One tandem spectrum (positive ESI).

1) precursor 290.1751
1) 146.0587:29 [C9H8NO+ loss of C8H16O2]
2) 158.0592:11 [C10H8NO+ loss of C7H16O2]
3) 160.0761:100 [C10H10NO+ loss of C7H14O2]
4) 161.0790:18
5) 162.0580:11
6) 171.0676:22
7) 174.0542:35 [C10H8NO2+ loss of C7H16O]
8) 175.0653:23
9) 177.0375:11
10) 184.0720:16
11) 186.0559:57
12) 188.0715:94 [C11H10NO2+ loss of C6H14O]
13) 189.0754:46
14) 189.0998:14
15) 191.1584:12
16) 202.0847:34 [C12H12NO2+ loss of C5H12O]
17) 204.0655:16 [C11H10NO3+ loss of C6H14]
18) 216.1003:23 [C13H14NO2+ loss of C4H10O]
19) 228.1059:13
20) 230.1129:15
21) 244.1624:16
22) 290.1711:25 [C17H24NO3+ precursor]
Composition C17H24NO3+; not identified further. Estimated probability 0.98. tR 343 s.

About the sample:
Study organism: Homo sapiens
Instrument: maXis
Preparation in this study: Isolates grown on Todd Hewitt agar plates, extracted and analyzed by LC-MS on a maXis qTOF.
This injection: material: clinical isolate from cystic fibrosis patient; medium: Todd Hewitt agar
Title: CF Strains Todd Hewitt Agar
Repository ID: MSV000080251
